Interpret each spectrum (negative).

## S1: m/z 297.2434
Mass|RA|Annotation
59.014|10|C2H3O2-
141.128|14|C9H17O-
155.108|121|C9H15O2-
183.012|28|
261.223|7|C18H29O- (loss of 2 H2O)
279.233|129|C18H31O2- (loss of H2O)
280.237|6|
295.227|11|
297.243|1000|precursor
Ion formula C18H33O3-; adduct and structure open. Class: Fatty Acyls. Collision energy 27.5.

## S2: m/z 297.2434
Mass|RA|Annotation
59.014|14|C2H3O2-
111.082|11|C7H11O-
137.024|12|
154.011|7|
157.087|119|C8H13O3-
169.123|11|C10H17O2-
181.014|17|
183.012|59|
215.005|10|
244.065|8|
279.233|151|C18H31O2- (loss of H2O)
280.237|13|
297.243|1000|precursor
Ion formula C18H33O3-; adduct and structure open. Collision energy 27.5.

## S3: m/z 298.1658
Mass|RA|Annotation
59.014|109|C2H3O2-
85.066|115|C5H9O-
93.035|104|C6H5O-
113.025|57|C5H5O3-
137.025|184|C7H5O3-
217.003|123|
236.166|230|C14H22NO2- (loss of CH2O3)
254.176|1000|C14H24NO3- (loss of CO2)
255.180|46|
280.155|71|C15H22NO4- (loss of H2O)
298.166|993|precursor
Likely formula C15H25NO5 ([M-H]-, ion C15H24NO5-). Collision energy 27.5.

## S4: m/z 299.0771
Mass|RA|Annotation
59.014|41|C2H3O2-
93.035|860|C6H5O-
137.024|1000|C7H5O3-
Likely formula C13H16O8 ([M-H]-, ion C13H15O8-). Class: Organooxygen compounds. Collision energy 27.5.
Possible structures for C13H16O8 [M-H]- (probability): Benzoic acid + 1O, O-Hex, O=C(O)c1ccc(OC2OC(CO)C(O)C(O)C2O)cc1, p=15%; something else, p=85%

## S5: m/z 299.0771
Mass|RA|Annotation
93.035|900|C6H5O-
137.024|1000|C7H5O3-
Likely formula C13H16O8 ([M-H]-, ion C13H15O8-). Collision energy 27.5.
Possible structures for C13H16O8 [M-H]- (probability): Benzoic acid + 1O, O-Hex, O=C(O)c1ccc(OC2OC(CO)C(O)C(O)C2O)cc1, p=15%; something else, p=85%

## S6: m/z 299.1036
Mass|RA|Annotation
134.061|54|C8H8NO-
185.072|56|C11H9N2O-
207.102|59|
212.108|89|C14H14NO- (loss of C2HNO3)
225.067|151|C13H9N2O2- (loss of C3H6O2)
226.075|50|
239.082|62|C14H11N2O2- (loss of C2H4O2)
240.090|136|C14H12N2O2-•
255.114|1000|C15H15N2O2- (loss of CO2)
256.117|62|
284.080|61|
299.103|91|precursor
Ion formula C16H15N2O4-; adduct and structure open. Collision energy 27.5.

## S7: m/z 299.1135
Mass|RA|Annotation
59.014|1000|C2H3O2-
71.014|459|C3H3O2-
85.029|78|C4H5O2-
89.024|610|C3H5O3-
93.035|96|
95.014|43|C5H3O2-
101.024|268|C4H5O3-
113.024|189|C5H5O3-
119.035|243|C4H7O4-
119.050|317|C8H7O-
133.015|40|
137.024|176|C7H5O3-
138.056|269|
217.003|53|
299.112|45|precursor
Salidroside, C14H20O7, [M-H]-, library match (level 2). SMILES OCC1OC(OCCc2ccc(O)cc2)C(O)C(O)C1O A positional isomer or stereoisomer could give the same spectrum. Collision energy 27.5.

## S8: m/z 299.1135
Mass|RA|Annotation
59.014|1000|C2H3O2-
71.014|476|C3H3O2-
85.029|89|C4H5O2-
89.024|538|C3H5O3-
93.035|704|
101.024|254|C4H5O3-
113.025|173|C5H5O3-
119.035|246|C4H7O4-
119.050|114|C8H7O-
133.014|43|
137.024|825|C7H5O3-
138.056|61|
299.114|130|precursor
Formula C14H20O7, ion [M-H]-. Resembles Salidroside (OCC1OC(OCCc2ccc(O)cc2)C(O)C(O)C1O) but not peak for peak; possibly an isomer. Collision energy 27.5.

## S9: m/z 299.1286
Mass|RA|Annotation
59.014|33|C2H3O2-
119.050|34|C8H7O-
139.039|7|C7H7O3-
149.061|25|C9H9O2-
150.069|72|C9H10O2-•
165.056|6|C9H9O3-
166.064|6|
174.992|16|
177.056|18|C10H9O3-
178.063|149|C10H10O3-•
179.067|8|
193.051|14|C10H9O4-
195.118|7|C15H15-
210.053|21|
212.084|19|C14H12O2-•
217.003|36|
239.108|14|C16H15O2- (loss of C2H4O2)
251.071|21|C16H11O3- (loss of C2H8O)
265.087|7|C17H13O3- (loss of CH6O)
266.095|27|C17H14O3-•
271.134|43|C17H19O3- (loss of CO)
283.098|55|C17H15O4- (loss of CH4)
284.102|6|
297.113|27|
299.129|1000|precursor
Ion formula C18H19O4-; adduct and structure open. Collision energy 27.5.

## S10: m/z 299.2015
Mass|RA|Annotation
59.014|10|C2H3O2-
174.992|5|
217.003|14|
227.108|73|C15H15O2- (loss of C5H12)
228.112|6|
269.154|7|C18H21O2- (loss of C2H6)
283.169|9|
299.201|1000|precursor
Likely formula C20H28O2 ([M-H]-, ion C20H27O2-). Class: Prenol lipids. Collision energy 27.5.
Possible structures for C20H28O2 [M-H]- (probability): Sugiol, CC(C)c1cc2c(cc1O)C1(C)CCCC(C)(C)C1CC2=O, p=29%; 7-Oxototarol, CC(C)c1c(O)ccc2c1C(=O)CC1C(C)(C)CCCC21C, p=6%; CC(C)c1cc2c(cc1O)C(=O)CC1C(C)(C)CCCC21C, p=5%; CCc1cc2c(cc1OC)C(=O)CC1C(C)(C)CCCC21C, p=4%; something else, p=56%

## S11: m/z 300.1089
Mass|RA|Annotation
123.033|56|
138.056|1000|C7H8NO2-
139.040|44|C7H7O3-
180.067|53|C9H10NO3-
300.109|174|precursor
Likely formula C13H19NO7 ([M-H]-, ion C13H18NO7-). Collision energy 27.5.
Possible structures for C13H19NO7 [M-H]- (probability): CCC1=C(C)C(=O)N(C2OC(CO)C(O)C(O)C2O)C1=O, p=33%; something else, p=67%

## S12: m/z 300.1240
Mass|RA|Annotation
59.014|651|C2H3O2-
99.926|340|
106.042|322|C7H6O-•
196.145|197|
218.006|529|
241.992|212|
257.119|1000|C16H17O3- (loss of HNCO)
283.991|206|
Ion formula C17H18NO4-; adduct and structure open. Collision energy 27.5.

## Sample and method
Source given for the study: Stemona japonica
Instrument: Q Exactive
Dataset: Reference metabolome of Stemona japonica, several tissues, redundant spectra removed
